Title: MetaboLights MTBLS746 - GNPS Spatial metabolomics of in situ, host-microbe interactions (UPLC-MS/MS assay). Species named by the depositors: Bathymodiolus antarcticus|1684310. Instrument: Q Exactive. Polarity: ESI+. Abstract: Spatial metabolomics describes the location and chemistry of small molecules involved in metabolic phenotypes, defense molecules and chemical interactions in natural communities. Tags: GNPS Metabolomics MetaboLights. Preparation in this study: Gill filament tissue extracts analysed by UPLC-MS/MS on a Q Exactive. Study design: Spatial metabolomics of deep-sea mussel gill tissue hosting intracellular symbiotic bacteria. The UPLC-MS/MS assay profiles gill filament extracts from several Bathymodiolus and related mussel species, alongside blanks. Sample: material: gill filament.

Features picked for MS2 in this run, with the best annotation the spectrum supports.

{"spectrumId": "F1", "parentMz": 285.2422, "chargeState": "1+", "rtSeconds": 1023, "mz_array": [57.0343, 57.0707, 66.9585, 67.0549, 69.0705, 71.0862, 81.0704, 83.0861, 85.1017, 95.0859, 97.1016, 109.1015, 111.1171, 123.1169, 211.2053, 229.2160, 267.2102, 285.2421], "intensity_array": [34, 87, 12, 15, 34, 90, 34, 19, 56, 53, 17, 32, 13, 15, 14, 22, 15, 100], "label": ["C3H5O+", "C4H9+", "", "C5H7+", "C5H9+", "C5H11+", "C6H9+", "C6H11+", "C6H13+", "C7H11+", "C7H13+", "C8H13+", "C8H15+", "C9H15+", "C14H27O+ loss of C3H6O2", "C14H29O2+ loss of C3H4O", "", "precursor"]}
Assignment: Ion formula C17H33O3+; adduct and structure open. Estimated probability 1.00.

{"spectrumId": "F2", "parentMz": 397.3310, "chargeState": "1+", "rtSeconds": 1039, "mz_array": [67.0550, 69.0705, 81.0704, 83.0861, 95.0859, 97.1016, 107.0857, 109.1015, 121.1013, 123.1170, 133.1012, 135.1168, 137.1326, 147.1169, 161.1325, 287.2725, 305.2834, 379.3379], "intensity_array": [35, 54, 92, 44, 100, 57, 33, 68, 48, 46, 39, 40, 31, 30, 33, 45, 56, 52], "label": ["C5H7+", "C5H9+", "C6H9+", "C6H11+", "C7H11+", "C7H13+", "C8H11+", "C8H13+", "C9H13+", "C9H15+", "", "C10H15+", "C10H17+", "C11H15+", "C12H17+", "", "", ""]}
Assignment: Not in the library, but it fragments like MG 16:1 offset by +68.0626 = +C5H8. Likely C24H44O4, observed as [M+H]+. The link is tentative.

{"spectrumId": "F3", "parentMz": 578.4174, "chargeState": "1+", "rtSeconds": 1042, "mz_array": [86.0969, 104.1073, 184.0732], "intensity_array": [10, 67, 100], "label": ["C5H12N+", "C5H14NO+", "C5H15NO4P+"]}
Assignment: LPC 22:1, C30H60NO7P, [M+H]+; lysophosphatidylcholine by its class-specific fragments.

{"spectrumId": "F4", "parentMz": 341.3045, "chargeState": "1+", "rtSeconds": 1042, "mz_array": [57.0342, 57.0706, 67.0549, 69.0705, 71.0861, 81.0704, 83.0860, 85.1017, 91.0578, 95.0859, 97.1015, 109.1014, 111.1169, 123.1170, 137.1324, 149.0959, 285.2782, 341.3042], "intensity_array": [20, 91, 12, 16, 75, 34, 25, 53, 25, 60, 33, 30, 10, 15, 9, 10, 12, 100], "label": ["C3H5O+", "C4H9+", "C5H7+", "C5H9+", "C5H11+", "C6H9+", "C6H11+", "C6H13+", "", "C7H11+", "C7H13+", "C8H13+", "C8H15+", "C9H15+", "C10H17+", "C10H13O+", "", "precursor"]}
Assignment: [M+H-H2O]+ of MG 18:0, C21H42O4. Estimated probability 0.91.

{"spectrumId": "F5", "parentMz": 241.1949, "chargeState": "1+", "rtSeconds": 1043, "mz_array": [57.0707, 69.0705, 81.0704, 83.0861, 95.0859, 97.1016, 107.0858, 121.1013, 131.0855, 139.1116, 143.0853, 157.1011, 159.1168, 171.1166, 173.1323, 185.1324, 199.1480, 241.1949], "intensity_array": [5, 9, 8, 6, 7, 6, 5, 14, 10, 11, 6, 14, 7, 16, 15, 15, 12, 100], "label": ["C4H9+", "C5H9+", "C6H9+", "C6H11+", "C7H11+", "C7H13+", "C8H11+", "C9H13+", "C10H11+", "", "C11H11+ loss of C7H14", "C12H13+ loss of C6H12", "C12H15+ loss of C6H10", "C13H15+ loss of C5H10", "C13H17+ loss of C5H8", "C14H17+ loss of C4H8", "C15H19+ loss of C3H6", "precursor"]}
Assignment: Ion formula C18H25+; adduct and structure open. Estimated probability 0.95.

{"spectrumId": "F6", "parentMz": 228.1956, "chargeState": "1+", "rtSeconds": 1045, "mz_array": [67.0549, 69.0705, 81.0704, 83.0860, 93.0703, 95.0859, 97.0652, 97.1016, 109.1014, 111.0807, 119.0857, 123.1169, 133.1011, 137.0960, 147.1167, 151.1480, 175.1480, 193.1586], "intensity_array": [21, 21, 39, 54, 11, 100, 11, 35, 71, 15, 17, 11, 22, 11, 13, 14, 77, 25], "label": ["C5H7+", "C5H9+", "C6H9+", "C6H11+", "C7H9+", "C7H11+", "C6H9O+", "C7H13+", "C8H13+", "C7H11O+", "C9H11+", "C9H15+", "C10H13+ loss of C3H13NO2", "", "C11H15+ loss of C2H11NO2", "C11H19+ loss of C2H7NO2", "C13H19+ loss of 2 H2O + NH3", "C13H21O+ loss of H2O + NH3"]}
Assignment: Ion formula C13H26NO2+; adduct and structure open. Class: Fatty Acyls. Estimated probability 1.00.

{"spectrumId": "F7", "parentMz": 244.1906, "chargeState": "1+", "rtSeconds": 1046, "mz_array": [57.0706, 67.0549, 69.0705, 71.0861, 81.0704, 83.0860, 93.0703, 95.0859, 97.0652, 97.1015, 107.0858, 111.0807, 111.1170, 121.1013, 125.0962, 163.1479, 181.1585, 226.1798], "intensity_array": [9, 13, 18, 10, 39, 59, 10, 22, 10, 63, 22, 17, 11, 27, 9, 100, 64, 10], "label": ["C4H9+", "C5H7+", "C5H9+", "C5H11+", "C6H9+", "C6H11+", "C7H9+", "C7H11+", "C6H9O+", "C7H13+", "C8H11+", "C7H11O+", "C8H15+", "C9H13+", "C8H13O+", "C12H19+ loss of CH7NO3", "C12H21O+ loss of CH5NO2", "C13H24NO2+ loss of H2O"]}
Assignment: Ion formula C13H26NO3+; adduct and structure open. Estimated probability 1.00.

{"spectrumId": "F8", "parentMz": 226.1800, "chargeState": "1+", "rtSeconds": 1046, "mz_array": [67.0549, 81.0704, 83.0860, 93.0703, 95.0859, 97.0651, 107.0857, 109.1014, 121.1012, 131.0855, 147.1166, 149.1324, 163.1479, 173.1323, 180.1744, 191.1427, 209.1533, 226.1797], "intensity_array": [29, 94, 29, 32, 73, 15, 62, 15, 29, 34, 20, 25, 56, 100, 51, 27, 29, 82], "label": ["", "C6H9+", "C6H11+", "C7H9+", "C7H11+", "C6H9O+", "C8H11+", "C8H13+", "C9H13+", "C10H11+ loss of C3H13NO2", "C11H15+ loss of C2H9NO2", "C11H17+ loss of C2H7NO2", "C12H19+ loss of CH5NO2", "C13H17+ loss of 2 H2O + NH3", "C12H22N+ loss of CH2O2", "C13H19O+ loss of H2O + NH3", "C13H21O2+ loss of NH3", "precursor"]}
Assignment: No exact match. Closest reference: Brassylic acid, O=C(O)CCCCCCCCCCCC(=O)O ([M+H-H2O]+ 227.1642), shifted by -0.9840 (+HN -O). That gives C13H24NO2+. Suggests O replaced by NH (such as acid to amide). The formula is firmer than the structure.

{"spectrumId": "F9", "parentMz": 385.3311, "chargeState": "1+", "rtSeconds": 1049, "mz_array": [57.0706, 69.0705, 71.0861, 81.0704, 83.0860, 95.0859, 97.1015, 107.0858, 109.1014, 111.1171, 121.1013, 123.1169, 135.1168, 149.1324, 159.1167, 275.2729, 293.2834, 367.3356], "intensity_array": [44, 55, 41, 76, 82, 100, 82, 36, 69, 42, 90, 36, 94, 50, 51, 64, 51, 73], "label": ["C4H9+", "C5H9+", "C5H11+", "C6H9+", "C6H11+", "C7H11+", "C7H13+", "C8H11+", "C8H13+", "C8H15+", "C9H13+", "C9H15+", "C10H15+", "C11H17+", "C12H15+", "", "", ""]}
Assignment: Ion C23H45O4+, likely [M+H]+ of C23H44O4; structure open. Estimated probability 0.92.

{"spectrumId": "F10", "parentMz": 367.3204, "chargeState": "1+", "rtSeconds": 1049, "mz_array": [57.0342, 57.0706, 67.0548, 69.0705, 71.0861, 81.0704, 83.0860, 85.1016, 95.0859, 97.1015, 109.1014, 111.1170, 121.1013, 123.1169, 135.1167, 149.1324, 159.1167, 367.3200], "intensity_array": [27, 50, 33, 88, 36, 80, 100, 25, 86, 81, 53, 38, 40, 30, 41, 25, 31, 77], "label": ["C3H5O+", "C4H9+", "C5H7+", "C5H9+", "C5H11+", "C6H9+", "C6H11+", "C6H13+", "C7H11+", "C7H13+", "C8H13+", "C8H15+", "C9H13+", "C9H15+", "C10H15+", "C11H17+", "C12H15+", "precursor"]}
Assignment: Ion formula C23H43O3+; adduct and structure open. May be an in-source fragment. Estimated probability 1.00.

{"spectrumId": "F11", "parentMz": 198.1852, "chargeState": "1+", "rtSeconds": 1049, "mz_array": [57.0706, 69.0705, 80.9483, 81.0704, 82.9454, 83.0860, 95.0859, 97.0653, 97.1016, 100.0761, 107.0858, 111.0807, 114.0916, 121.1013, 125.0962, 163.1479, 181.1585, 198.1850], "intensity_array": [8, 14, 41, 19, 19, 41, 10, 10, 35, 14, 13, 10, 16, 12, 9, 59, 36, 100], "label": ["C4H9+", "C5H9+", "", "C6H9+", "", "C6H11+", "C7H11+", "C6H9O+", "C7H13+", "C5H10NO+ loss of C7H14", "C8H11+ loss of C4H13NO", "C7H11O+ loss of C5H13N", "C6H12NO+ loss of C6H12", "C9H13+ loss of C3H11NO", "C8H13O+ loss of C4H11N", "C12H19+ loss of H2O + NH3", "C12H21O+ loss of NH3", "precursor"]}
Assignment: Ion formula C12H24NO+; adduct and structure open. Estimated probability 1.00.

{"spectrumId": "F12", "parentMz": 359.3152, "chargeState": "1+", "rtSeconds": 1052, "mz_array": [55.0550, 57.0342, 57.0706, 67.0549, 69.0705, 71.0861, 81.0704, 83.0860, 85.1016, 95.0859, 97.1015, 99.1171, 109.1014, 111.1170, 123.1169, 137.1324, 285.2784, 341.3042], "intensity_array": [7, 9, 97, 19, 19, 100, 42, 36, 74, 72, 36, 8, 41, 18, 22, 9, 10, 40], "label": ["C4H7+", "C3H5O+", "C4H9+", "C5H7+", "C5H9+", "C5H11+", "C6H9+", "C6H11+", "C6H13+", "C7H11+", "C7H13+", "C7H15+", "C8H13+", "C8H15+", "C9H15+", "C10H17+", "", ""]}
Assignment: C21H42O4, seen as [M+H]+: MG 18:0. The spectrum gives chain length, not branching or attachment site.

{"spectrumId": "F13", "parentMz": 298.2737, "chargeState": "1+", "rtSeconds": 1053, "mz_array": [57.0705, 66.9622, 69.0705, 81.0705, 83.0859, 95.0859, 97.1017, 109.1015, 111.1170, 121.1013, 123.1170, 133.1011, 135.1167, 147.1167, 161.1322, 175.1479, 217.1948, 235.2055], "intensity_array": [17, 93, 88, 77, 57, 100, 65, 67, 41, 51, 44, 32, 38, 47, 45, 29, 100, 17], "label": ["C4H9+", "", "C5H9+", "C6H9+", "C6H11+", "C7H11+", "C7H13+", "C8H13+", "C8H15+", "C9H13+", "C9H15+", "C10H13+", "C10H15+", "C11H15+", "C12H17+", "", "C16H25+ loss of C2H11NO2", "C16H27O+ loss of C2H9NO"]}
Assignment: Ion formula C18H36NO2+; adduct and structure open. Estimated probability 1.00.

{"spectrumId": "F14", "parentMz": 310.2737, "chargeState": "1+", "rtSeconds": 1056, "mz_array": [57.0706, 59.0499, 67.0550, 69.0706, 80.9484, 81.0704, 82.9453, 83.0861, 93.0702, 95.0860, 97.1016, 109.1015, 111.1172, 121.1014, 123.1169, 135.1169, 149.1324, 275.2726], "intensity_array": [49, 61, 37, 51, 67, 94, 31, 81, 30, 100, 64, 44, 39, 63, 29, 68, 29, 47], "label": ["C4H9+", "C3H7O+", "C5H7+", "C5H9+", "", "C6H9+", "", "C6H11+", "C7H9+", "C7H11+", "C7H13+", "C8H13+", "C8H15+", "C9H13+", "C9H15+", "C10H15+", "C11H17+", ""]}
Assignment: Ion formula C19H36NO2+; adduct and structure open. Estimated probability 1.00.

{"spectrumId": "F15", "parentMz": 267.2679, "chargeState": "1+", "rtSeconds": 1058, "mz_array": [55.0550, 57.0707, 67.0549, 69.0706, 71.0862, 81.0704, 83.0860, 85.1017, 95.0859, 97.1016, 98.9845, 109.1014, 111.1171, 123.1169], "intensity_array": [11, 100, 30, 26, 76, 44, 24, 47, 76, 26, 20, 36, 10, 11], "label": ["C4H7+", "C4H9+", "C5H7+", "C5H9+", "C5H11+", "C6H9+", "C6H11+", "C6H13+", "C7H11+", "C7H13+", "", "C8H13+", "C8H15+", "C9H15+"]}
Assignment: Ion formula C18H35O+; adduct and structure open. Estimated probability 1.00.

{"spectrumId": "F16", "parentMz": 441.3723, "chargeState": "1+", "rtSeconds": 1059, "mz_array": [57.0706, 67.9530, 69.0705, 81.0703, 83.0859, 95.0860, 109.1014, 121.1013, 123.1170, 149.1322, 189.1635, 235.1690, 287.2365, 303.2676, 405.3509, 423.3612, 441.3723], "intensity_array": [5, 5, 5, 4, 5, 8, 8, 25, 18, 6, 12, 100, 9, 5, 5, 26, 33], "label": ["C4H9+", "", "C5H9+", "C6H9+", "C6H11+", "C7H11+", "C8H13+", "C9H13+", "C9H15+", "C11H17+", "C14H21+", "C15H23O2+", "", "", "", "", "precursor"]}
Assignment: Ion C30H49O2+, likely [M+H]+ of C30H48O2; structure open. Class: Prenol lipids. Estimated probability 0.92.
Possible structures for C30H48O2 [M+H]+ (probability): 11-oxo-alpha-amyrin, CC1CCC2(C)CCC3(C)C(=CC(=O)C4C5(C)CCC(O)C(C)(C)C5CCC43C)C2C1C: 25%; 11-oxo-beta-amyrin, CC1(C)CCC2(C)CCC3(C)C(=CC(=O)C4C5(C)CCC(O)C(C)(C)C5CCC43C)C2C1: 11%; friedelane-3,7-dione, CC1C(=O)CCC2C1(C)CC(=O)C1C2(C)CCC2(C)C3CC(C)(C)CCC3(C)CCC12C: 4%; something else: 60%

{"spectrumId": "F17", "parentMz": 275.2730, "chargeState": "1+", "rtSeconds": 1062, "mz_array": [67.0549, 69.0705, 79.0548, 81.0704, 83.0861, 93.0703, 95.0860, 97.1016, 107.0858, 109.1015, 121.1013, 123.1170, 135.1168, 149.1324, 163.1480, 177.1637, 191.1792, 275.2729], "intensity_array": [20, 8, 12, 35, 13, 20, 36, 10, 31, 23, 96, 14, 71, 32, 14, 9, 6, 100], "label": ["C5H7+", "C5H9+", "C6H7+", "C6H9+", "C6H11+", "C7H9+", "C7H11+", "C7H13+", "C8H11+", "C8H13+", "C9H13+", "C9H15+", "C10H15+", "C11H17+", "C12H19+", "C13H21+ loss of C7H14", "C14H23+ loss of C6H12", "precursor"]}
Assignment: Ion formula C20H35+; adduct and structure open. Estimated probability 1.00.

{"spectrumId": "F18", "parentMz": 654.4488, "chargeState": "1+", "rtSeconds": 1066, "mz_array": [86.0969, 104.1073, 184.0733, 636.4379], "intensity_array": [12, 73, 100, 4], "label": ["C5H12N+", "C5H14NO+", "C5H15NO4P+", ""]}
Assignment: ether phosphatidylcholine; PC O-28:5; C36H64NO7P; [M+H]+. Sum composition; the individual chains are not resolved.

{"spectrumId": "F19", "parentMz": 371.3151, "chargeState": "1+", "rtSeconds": 1069, "mz_array": [57.0707, 71.0862, 73.0474, 91.0579, 101.0601, 111.0444, 129.0547, 147.0651, 285.0093], "intensity_array": [19, 25, 6, 17, 36, 47, 100, 56, 12], "label": ["C4H9+ from *CCCC", "C5H11+", "", "", "C5H9O2+", "C6H7O2+", "C6H9O3+", "C6H11O4+", ""]}
Assignment: Level 2: Di(2-ethylhexyl) adipate | C22H42O4 | [M+H]+ | CCCCC(CC)COC(=O)CCCCC(=O)OCC(CC)CCCC

{"spectrumId": "F20", "parentMz": 269.2472, "chargeState": "1+", "rtSeconds": 1069, "mz_array": [57.0707, 66.9965, 69.0706, 71.0862, 81.0704, 83.0860, 95.0860, 97.1015, 107.0856, 109.1015, 111.1171, 121.1014, 123.1170, 135.1168, 149.1324, 163.1481, 219.2106, 237.2211], "intensity_array": [73, 54, 84, 61, 76, 100, 71, 82, 51, 62, 41, 68, 46, 97, 79, 58, 99, 51], "label": ["C4H9+", "", "C5H9+", "C5H11+", "C6H9+", "C6H11+", "C7H11+", "C7H13+", "C8H11+", "C8H13+", "C8H15+", "C9H13+", "C9H15+", "C10H15+", "", "", "C16H27+ loss of CH6O2", "C16H29O+ loss of CH4O"]}
Assignment: Ion formula C17H33O2+; adduct and structure open. Class: Fatty Acyls. Estimated probability 1.00.
Possible structures for C17H34O3 [M+H-H2O]+ (probability): methyl 7-hydroxyhexadecanoate, CCCCCCCCCC(O)CCCCCC(=O)OC: 7%; methyl 10-hydroxyhexadecanoate, CCCCCCC(O)CCCCCCCCC(=O)OC: 7%; methyl 8-hydroxyhexadecanoate, CCCCCCCCC(O)CCCCCCC(=O)OC: 6%; methyl 6-hydroxyhexadecanoate, CCCCCCCCCCC(O)CCCCC(=O)OC: 5%; methyl 9-hydroxyhexadecanoate, CCCCCCCC(O)CCCCCCCC(=O)OC: 3%; something else: 72%
